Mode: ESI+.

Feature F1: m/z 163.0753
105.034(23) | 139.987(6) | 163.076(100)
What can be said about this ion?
Ion formula C10H11O2+; adduct and structure open. RT 4.0 min.
Peak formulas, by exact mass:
- 163.076 precursor
- 105.034 C7H5O+
Candidates, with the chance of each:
- Benzoylacetone, CC(=O)CC(=O)c1ccccc1 as [M+H]+, p=0.15
- Allyl benzoate, C=CCOC(=O)c1ccccc1 as [M+H]+, p=0.15
- 3-hydroxypropyl benzoate, O=C(OCCCO)c1ccccc1 as [M+H-H2O]+, p=0.04
- other, p=0.66

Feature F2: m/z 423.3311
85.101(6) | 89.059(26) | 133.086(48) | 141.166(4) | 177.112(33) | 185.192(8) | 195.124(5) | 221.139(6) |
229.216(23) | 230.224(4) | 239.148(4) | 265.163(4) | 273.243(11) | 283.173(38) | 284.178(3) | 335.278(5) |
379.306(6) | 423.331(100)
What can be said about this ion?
Ion C22H47O7+, likely [M+H]+ of C22H46O7; structure open. Class: Organooxygen compounds. RT 6.0 min.
Peak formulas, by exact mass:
- 423.331 precursor
- 379.306 C20H43O6+
- 335.278 C18H39O5+
- 283.173 C12H27O7+
- 273.243 C16H33O3+
- 265.163 C12H25O6+
- 239.148 C10H23O6+
- 229.216 C14H29O2+
- 221.139 C10H21O5+
- 195.124 C8H19O5+
- 177.112 C8H17O4+
- 133.086 C6H13O3+
- 89.059 C4H9O2+
- 85.101 C6H13+
Candidates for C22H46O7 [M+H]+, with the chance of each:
- CCCCCCCCCCOCCOCCOCCOCCOCCOCCO, p=0.47
- CC(C)CCCCCCCOCCOCCOCCOCCOCCOCCO, p=0.04
- CCCCCC(CCC)COCCOCCOCCOCCOCCOCCO, p=0.04
- other, p=0.45

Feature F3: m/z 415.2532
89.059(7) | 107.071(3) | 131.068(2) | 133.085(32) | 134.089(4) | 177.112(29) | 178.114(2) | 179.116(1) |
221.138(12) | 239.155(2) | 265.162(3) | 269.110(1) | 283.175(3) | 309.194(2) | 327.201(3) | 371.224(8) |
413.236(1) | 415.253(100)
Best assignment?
[M+H]+ of Nonaethylene glycol (C18H38O10); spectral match. OCCOCCOCCOCCOCCOCCOCCOCCOCCO. RT 2.6 min.
Peak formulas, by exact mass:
- 415.253 precursor
- 371.224 C16H35O9+
- 327.201 C14H31O8+
- 283.175 C12H27O7+
- 221.138 C10H21O5+
- 177.112 C8H17O4+
- 133.085 C6H13O3+
- 107.071 C4H11O3+
- 89.059 C4H9O2+

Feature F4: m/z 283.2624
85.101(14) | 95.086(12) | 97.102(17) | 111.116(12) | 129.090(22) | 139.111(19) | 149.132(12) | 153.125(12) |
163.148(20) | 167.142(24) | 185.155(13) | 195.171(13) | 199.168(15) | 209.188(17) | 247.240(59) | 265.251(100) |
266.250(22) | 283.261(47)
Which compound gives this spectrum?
Ion formula C18H35O2+; adduct and structure open. RT 7.8 min.
Peak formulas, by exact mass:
- 283.261 precursor
- 265.251 C18H33O+
- 247.240 C18H31+
- 209.188 C14H25O+
- 199.168 C12H23O2+
- 185.155 C11H21O2+
- 167.142 C11H19O+
- 149.132 C11H17+
- 139.111 C9H15O+
- 129.090 C7H13O2+
- 111.116 C8H15+
- 97.102 C7H13+
- 95.086 C7H11+
- 85.101 C6H13+

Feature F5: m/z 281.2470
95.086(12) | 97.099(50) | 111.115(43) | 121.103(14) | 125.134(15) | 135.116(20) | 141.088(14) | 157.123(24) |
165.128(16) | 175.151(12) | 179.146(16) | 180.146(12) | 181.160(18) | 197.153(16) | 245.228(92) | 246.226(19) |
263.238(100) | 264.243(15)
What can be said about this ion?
Ion formula C18H33O2+; adduct and structure open. RT 7.5 min.
Peak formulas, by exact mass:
- 263.238 C18H31O+
- 245.228 C18H29+
- 197.153 C12H21O2+
- 181.160 C12H21O+
- 165.128 C11H17O+
- 157.123 C9H17O2+
- 135.116 C10H15+
- 95.086 C7H11+

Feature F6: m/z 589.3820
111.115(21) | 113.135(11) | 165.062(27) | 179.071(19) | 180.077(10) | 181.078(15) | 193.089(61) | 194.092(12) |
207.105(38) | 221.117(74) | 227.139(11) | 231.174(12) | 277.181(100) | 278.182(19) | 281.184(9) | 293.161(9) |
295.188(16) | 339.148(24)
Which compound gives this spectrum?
Ion formula C28H61O8S2+; adduct and structure open. RT 4.8 min.
Peak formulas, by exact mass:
- 295.188 C17H27O4+
- 231.174 C16H23O+
- 221.117 C13H17O3+
- 207.105 C9H19O3S+
- 193.089 C8H17O3S+
- 179.071 C10H11O3+

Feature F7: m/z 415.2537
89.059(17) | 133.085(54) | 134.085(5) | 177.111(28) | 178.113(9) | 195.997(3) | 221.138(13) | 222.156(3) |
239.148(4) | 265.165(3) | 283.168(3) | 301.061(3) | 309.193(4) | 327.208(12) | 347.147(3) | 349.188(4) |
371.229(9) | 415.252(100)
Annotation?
Level 3: C18H38O10 | [M+H]+ | Nonaethylene glycol or isomer | C(COCCOCCOCCOCCOCCOCCO)OCCOCCO. Compound class: Organic oxygen compounds > Organooxygen compounds. RT 2.4 min.
Peak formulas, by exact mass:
- 415.252 precursor
- 371.229 C16H35O9+
- 309.193 C14H29O7+
- 265.165 C12H25O6+
- 239.148 C10H23O6+
- 221.138 C10H21O5+
- 177.111 C8H17O4+
- 133.085 C6H13O3+
- 89.059 C4H9O2+

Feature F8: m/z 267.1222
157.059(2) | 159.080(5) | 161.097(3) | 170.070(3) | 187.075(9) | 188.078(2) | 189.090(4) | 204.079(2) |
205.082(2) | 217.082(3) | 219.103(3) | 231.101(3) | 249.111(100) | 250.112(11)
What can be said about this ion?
Ion C14H19O5+, likely [M+H]+ of C14H18O5; structure open. RT 2.9 min.
Peak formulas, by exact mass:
- 249.111 C14H17O4+
- 189.090 C12H13O2+
- 187.075 C12H11O2+
- 159.080 C11H11O+

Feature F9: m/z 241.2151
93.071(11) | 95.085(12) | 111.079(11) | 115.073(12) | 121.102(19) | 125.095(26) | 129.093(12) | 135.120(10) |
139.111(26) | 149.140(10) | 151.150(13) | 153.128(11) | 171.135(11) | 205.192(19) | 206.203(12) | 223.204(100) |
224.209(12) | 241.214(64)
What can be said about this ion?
Ion C15H29O2+, likely [M+H]+ of C15H28O2; structure open. RT 6.9 min.
Peak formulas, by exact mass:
- 241.214 precursor
- 223.204 C15H27O+
- 153.128 C10H17O+
- 139.111 C9H15O+
- 125.095 C8H13O+
- 121.102 C9H13+
- 111.079 C7H11O+
- 95.085 C7H11+
- 93.071 C7H9+

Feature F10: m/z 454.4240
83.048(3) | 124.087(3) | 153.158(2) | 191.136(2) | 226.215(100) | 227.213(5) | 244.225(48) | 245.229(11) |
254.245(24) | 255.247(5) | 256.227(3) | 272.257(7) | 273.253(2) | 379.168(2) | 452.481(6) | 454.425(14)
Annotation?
Ion C28H56NO3+, likely [M+H]+ of C28H55NO3; structure open. Class: Fatty Acyls. RT 9.2 min.
Peak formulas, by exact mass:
- 454.425 precursor
- 272.257 C16H34NO2+
- 244.225 C14H30NO2+
- 226.215 C14H28NO+
Candidates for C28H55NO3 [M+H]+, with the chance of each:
- CCCCCCCCCCCCCC(=O)OCCNC(=O)CCCCCCCCCCC (in silico), p=0.16
- N-dodecanoyl-N-(2-hydroxyethyl)tetradecanamide, CCCCCCCCCCCCCC(=O)N(CCO)C(=O)CCCCCCCCCCC, p=0.04
- other, p=0.80

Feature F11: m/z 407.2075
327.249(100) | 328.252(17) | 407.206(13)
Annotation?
Ion C17H36NaO7S+, likely [M+Na]+ of C17H36O7S; structure open. RT 5.6 min.
Peak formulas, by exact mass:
- 407.206 precursor
- 327.249 C17H36NaO4+
Candidates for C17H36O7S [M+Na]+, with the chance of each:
- 2-[2-(2-undecoxyethoxy)ethoxy]ethyl hydrogen sulfate, CCCCCCCCCCCOCCOCCOCCOS(=O)(=O)O, p=0.46
- other, p=0.54

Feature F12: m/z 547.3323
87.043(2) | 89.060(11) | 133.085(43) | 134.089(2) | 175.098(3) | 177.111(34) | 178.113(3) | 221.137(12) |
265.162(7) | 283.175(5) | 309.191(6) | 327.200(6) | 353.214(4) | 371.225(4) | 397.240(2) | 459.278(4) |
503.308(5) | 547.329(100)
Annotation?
Ion formula C24H51O13+; adduct and structure open. Class: Organooxygen compounds. RT 2.9 min.
Peak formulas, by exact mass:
- 547.329 precursor
- 503.308 C22H47O12+
- 459.278 C20H43O11+
- 397.240 C18H37O9+
- 371.225 C16H35O9+
- 353.214 C16H33O8+
- 327.200 C14H31O8+
- 309.191 C14H29O7+
- 283.175 C12H27O7+
- 221.137 C10H21O5+
- 177.111 C8H17O4+
- 133.085 C6H13O3+
- 89.060 C4H9O2+
- 87.043 C4H7O2+

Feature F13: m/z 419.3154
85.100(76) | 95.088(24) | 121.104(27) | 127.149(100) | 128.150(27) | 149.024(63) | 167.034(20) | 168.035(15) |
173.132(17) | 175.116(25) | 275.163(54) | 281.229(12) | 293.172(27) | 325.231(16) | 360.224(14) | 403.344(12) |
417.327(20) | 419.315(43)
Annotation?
Ion C26H43O4+, likely [M+H]+ of C26H42O4; structure open. RT 8.7 min.
Peak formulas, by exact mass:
- 419.315 precursor
- 293.172 C17H25O4+
- 275.163 C17H23O3+
- 173.132 C13H17+
- 167.034 C8H7O4+
- 149.024 C8H5O3+
- 127.149 C9H19+
- 85.100 C6H13+
Candidates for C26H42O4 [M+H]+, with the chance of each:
- Bis(3,5,5-trimethylhexyl) phthalate, CC(CCOC(=O)c1ccccc1C(=O)OCCC(C)CC(C)(C)C)CC(C)(C)C, p=0.30
- Diisononyl phthalate, CC(C)CCCCCCOC(=O)c1ccccc1C(=O)OCCCCCCC(C)C, p=0.11
- other, p=0.59

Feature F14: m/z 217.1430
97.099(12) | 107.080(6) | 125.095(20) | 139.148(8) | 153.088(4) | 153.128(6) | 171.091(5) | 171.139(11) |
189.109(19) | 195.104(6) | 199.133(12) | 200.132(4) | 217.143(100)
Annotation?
Ion C11H21O4+, likely [M+H]+ of C11H20O4; structure open. RT 4.3 min.
Peak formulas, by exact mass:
- 217.143 precursor
- 199.133 C11H19O3+
- 171.139 C10H19O2+
- 153.128 C10H17O+
- 139.148 C10H19+
- 125.095 C8H13O+

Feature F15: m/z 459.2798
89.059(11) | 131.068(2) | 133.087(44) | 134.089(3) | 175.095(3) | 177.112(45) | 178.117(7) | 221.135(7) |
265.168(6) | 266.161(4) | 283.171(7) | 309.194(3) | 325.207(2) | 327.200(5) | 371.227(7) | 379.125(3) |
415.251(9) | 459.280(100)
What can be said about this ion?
Ion formula C20H43O11+; adduct and structure open. Class: Organooxygen compounds. May be an in-source fragment. RT 2.4 min.
Peak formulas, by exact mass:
- 459.280 precursor
- 415.251 C18H39O10+
- 371.227 C16H35O9+
- 327.200 C14H31O8+
- 177.112 C8H17O4+
- 175.095 C8H15O4+
- 133.087 C6H13O3+
- 89.059 C4H9O2+

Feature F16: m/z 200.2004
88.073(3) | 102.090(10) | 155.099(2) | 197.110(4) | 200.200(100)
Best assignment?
Ion C12H26NO+, likely [M+H]+ of C12H25NO; structure open. RT 5.6 min.
Peak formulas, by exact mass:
- 200.200 precursor
- 102.090 C5H12NO+
Candidates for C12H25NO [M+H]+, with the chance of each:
- Dodecanamide, CCCCCCCCCCCC(N)=O, p=0.38
- N-decylacetamide, CCCCCCCCCCNC(C)=O, p=0.07
- other, p=0.55

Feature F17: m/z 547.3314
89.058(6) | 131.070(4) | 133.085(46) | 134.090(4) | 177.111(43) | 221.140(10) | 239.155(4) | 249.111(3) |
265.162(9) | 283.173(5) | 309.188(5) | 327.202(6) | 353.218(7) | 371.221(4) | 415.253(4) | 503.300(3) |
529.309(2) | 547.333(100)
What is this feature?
Ion formula C24H51O13+; adduct and structure open. Class: Organooxygen compounds. RT 2.7 min.
Peak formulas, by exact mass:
- 547.333 precursor
- 415.253 C18H39O10+
- 353.218 C16H33O8+
- 327.202 C14H31O8+
- 309.188 C14H29O7+
- 283.173 C12H27O7+
- 265.162 C12H25O6+
- 249.111 C14H17O4+
- 221.140 C10H21O5+
- 177.111 C8H17O4+
- 133.085 C6H13O3+
- 131.070 C6H11O3+

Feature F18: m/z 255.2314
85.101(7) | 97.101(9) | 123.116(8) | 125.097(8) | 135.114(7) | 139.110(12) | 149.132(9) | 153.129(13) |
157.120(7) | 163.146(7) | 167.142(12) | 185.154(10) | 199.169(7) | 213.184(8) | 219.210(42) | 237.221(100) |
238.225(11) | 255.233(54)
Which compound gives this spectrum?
Ion formula C16H31O2+; adduct and structure open. RT 7.2 min.
Peak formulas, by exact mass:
- 255.233 precursor
- 237.221 C16H29O+
- 219.210 C16H27+
- 213.184 C13H25O2+
- 199.169 C12H23O2+
- 185.154 C11H21O2+
- 167.142 C11H19O+
- 139.110 C9H15O+
- 125.097 C8H13O+
- 123.116 C9H15+
- 97.101 C7H13+
- 85.101 C6H13+

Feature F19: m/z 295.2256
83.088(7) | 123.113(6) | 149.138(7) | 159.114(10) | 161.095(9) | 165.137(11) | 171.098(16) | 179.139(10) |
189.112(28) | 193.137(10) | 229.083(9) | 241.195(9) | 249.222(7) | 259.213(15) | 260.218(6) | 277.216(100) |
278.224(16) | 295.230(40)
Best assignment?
Ion formula C18H31O3+; adduct and structure open. RT 4.2 min.
Peak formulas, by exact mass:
- 277.216 C18H29O2+
- 249.222 C17H29O+
- 241.195 C18H25+
- 161.095 C11H13O+

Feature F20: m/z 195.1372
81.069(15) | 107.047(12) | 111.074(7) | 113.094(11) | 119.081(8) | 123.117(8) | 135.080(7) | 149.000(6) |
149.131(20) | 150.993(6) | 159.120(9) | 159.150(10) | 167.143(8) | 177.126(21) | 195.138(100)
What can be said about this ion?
Ion C12H19O2+, likely [M+H]+ of C12H18O2; structure open. RT 4.2 min.
Peak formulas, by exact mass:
- 195.138 precursor
- 177.126 C12H17O+
- 167.143 C11H19O+
- 149.131 C11H17+
- 135.080 C9H11O+
- 123.117 C9H15+
- 81.069 C6H9+
Candidates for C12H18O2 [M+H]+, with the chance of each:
- Sedanolide, CCCCC1OC(=O)C2=CCCCC21, p=0.38
- Cucujolide IV, CC1CCCC=CCC=CCC(=O)O1, p=0.17
- 8-methyl-9-oxatricyclo[6.2.2.01,6]dodecan-10-one, CC12CCC3(CCCCC3C1)C(=O)O2, p=0.08
- CC(C)CC1OC(=O)C2=CCCCC21, p=0.03
- other, p=0.34

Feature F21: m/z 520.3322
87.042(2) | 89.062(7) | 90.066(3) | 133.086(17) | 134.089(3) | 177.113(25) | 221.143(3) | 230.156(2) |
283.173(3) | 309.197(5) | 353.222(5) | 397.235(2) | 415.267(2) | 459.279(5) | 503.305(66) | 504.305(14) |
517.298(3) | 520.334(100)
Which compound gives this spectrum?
Ion formula C22H50NO12+; adduct and structure open. Class: Organooxygen compounds. RT 2.5 min.
Peak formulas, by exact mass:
- 520.334 precursor
- 504.305 C21H46NO12+
- 503.305 C22H47O12+
- 459.279 C20H43O11+
- 283.173 C12H27O7+
- 177.113 C8H17O4+
- 133.086 C6H13O3+

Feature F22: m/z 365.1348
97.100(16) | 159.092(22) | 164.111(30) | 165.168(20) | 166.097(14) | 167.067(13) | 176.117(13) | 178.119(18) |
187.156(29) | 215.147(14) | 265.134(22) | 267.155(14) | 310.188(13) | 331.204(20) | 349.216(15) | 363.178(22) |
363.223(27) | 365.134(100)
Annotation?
No annotation. RT 3.5 min.

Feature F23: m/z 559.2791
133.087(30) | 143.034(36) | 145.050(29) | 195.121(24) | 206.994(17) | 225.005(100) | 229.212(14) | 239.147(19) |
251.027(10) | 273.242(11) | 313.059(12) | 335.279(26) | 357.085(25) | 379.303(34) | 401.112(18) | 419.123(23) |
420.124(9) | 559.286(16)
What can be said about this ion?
Ion C24H47O12S+, likely [M+H]+ of C24H46O12S; structure open. RT 5.3 min.
Peak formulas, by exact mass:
- 419.123 C14H27O12S+
- 401.112 C14H25O11S+
- 379.303 C20H43O6+
- 357.085 C12H21O10S+
- 313.059 C10H17O9S+
- 273.242 C16H33O3+
- 225.005 C6H9O7S+
- 206.994 C6H7O6S+
- 145.050 C6H9O4+
- 143.034 C6H7O4+
Candidates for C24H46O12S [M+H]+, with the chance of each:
- CCCCCCCCCCOCCOCCOCCOCCOCCOC(=O)CC(C(=O)O)S(=O)(=O)O (in silico), p=0.10
- CCCCCCCCCCOCCOCCOCCOCCOCCOC(=O)C(CC(=O)O)S(=O)(=O)O (in silico), p=0.04
- other, p=0.86

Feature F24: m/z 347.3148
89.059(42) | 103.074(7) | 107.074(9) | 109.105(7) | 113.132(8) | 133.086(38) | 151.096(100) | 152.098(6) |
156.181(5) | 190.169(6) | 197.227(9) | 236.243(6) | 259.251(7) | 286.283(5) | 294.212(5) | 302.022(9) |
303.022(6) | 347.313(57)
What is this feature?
Ion C20H43O4+, likely [M+H]+ of C20H42O4; structure open. RT 7.4 min.
Peak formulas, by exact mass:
- 347.313 precursor
- 197.227 C14H29+
- 151.096 C6H15O4+
- 113.132 C8H17+
- 103.074 C5H11O2+
Candidates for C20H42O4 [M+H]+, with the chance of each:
- 2-[2-(2-tetradecoxyethoxy)ethoxy]ethanol, CCCCCCCCCCCCCCOCCOCCOCCO, p=0.60
- other, p=0.40

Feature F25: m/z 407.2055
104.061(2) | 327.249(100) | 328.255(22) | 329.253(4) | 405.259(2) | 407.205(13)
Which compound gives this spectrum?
Ion C17H36NaO7S+, likely [M+Na]+ of C17H36O7S; structure open. Class: Organic sulfuric acids and derivatives. RT 5.6 min.
Peak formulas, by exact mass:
- 407.205 precursor
- 327.249 C17H36NaO4+
Candidates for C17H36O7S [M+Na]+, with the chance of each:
- 2-[2-(2-undecoxyethoxy)ethoxy]ethyl hydrogen sulfate, CCCCCCCCCCCOCCOCCOCCOS(=O)(=O)O, p=0.46
- other, p=0.54

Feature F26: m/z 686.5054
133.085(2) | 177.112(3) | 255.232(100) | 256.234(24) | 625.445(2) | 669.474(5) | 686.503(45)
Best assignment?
Ion C34H72NO12+, likely [M+NH4]+ of C34H68O12; structure open. RT 7.0 min.
Peak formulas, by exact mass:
- 686.503 precursor
- 669.474 C34H69O12+
- 255.232 C16H31O2+
Candidates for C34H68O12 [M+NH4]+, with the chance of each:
- CCCCCCCCCCCCCC(=O)OCCOCCOCCOCCOCCOCCOCCOCCOCCOCCO, p=0.51
- other, p=0.49

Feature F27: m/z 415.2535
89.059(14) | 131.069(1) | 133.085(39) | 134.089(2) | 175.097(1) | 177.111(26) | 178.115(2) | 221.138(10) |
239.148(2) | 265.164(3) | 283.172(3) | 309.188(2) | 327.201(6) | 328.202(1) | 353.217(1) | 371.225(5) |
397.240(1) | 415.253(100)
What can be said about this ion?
Nonaethylene glycol, C18H38O10, [M+H]+, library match (level 2). SMILES OCCOCCOCCOCCOCCOCCOCCOCCOCCO A positional isomer or stereoisomer could give the same spectrum. (Organooxygen compounds). RT 2.6 min.
Peak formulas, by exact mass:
- 415.253 precursor
- 397.240 C18H37O9+
- 371.225 C16H35O9+
- 353.217 C16H33O8+
- 327.201 C14H31O8+
- 309.188 C14H29O7+
- 283.172 C12H27O7+
- 265.164 C12H25O6+
- 239.148 C10H23O6+
- 221.138 C10H21O5+
- 177.111 C8H17O4+
- 175.097 C8H15O4+
- 133.085 C6H13O3+
- 89.059 C4H9O2+

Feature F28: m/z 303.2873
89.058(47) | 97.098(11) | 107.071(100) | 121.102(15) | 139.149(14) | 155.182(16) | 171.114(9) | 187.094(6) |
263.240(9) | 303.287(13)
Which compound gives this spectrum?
Ion C18H39O3+, likely [M+H]+ of C18H38O3; structure open. RT 7.5 min.
Peak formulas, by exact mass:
- 303.287 precursor
- 139.149 C10H19+
- 121.102 C9H13+
- 107.071 C4H11O3+
Candidates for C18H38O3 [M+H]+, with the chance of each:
- 2-(2-tetradecoxyethoxy)ethanol, CCCCCCCCCCCCCCOCCOCCO, p=0.45
- other, p=0.55

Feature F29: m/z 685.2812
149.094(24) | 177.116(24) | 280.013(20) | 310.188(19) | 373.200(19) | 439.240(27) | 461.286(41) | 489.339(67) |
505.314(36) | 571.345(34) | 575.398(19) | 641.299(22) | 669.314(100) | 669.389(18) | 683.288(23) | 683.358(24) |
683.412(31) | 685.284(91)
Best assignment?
Unassigned. RT 5.4 min.

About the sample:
Species: Homo sapiens
Mass spectrometer: maXis
Preparation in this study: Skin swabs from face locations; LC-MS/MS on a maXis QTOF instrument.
Time: day 1, 8 hours after first use
Treatment: Colgate facial cleanser
Material: facial skin swab
Project: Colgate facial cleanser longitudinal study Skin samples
Tags: Facial cleanser, skin, temporal
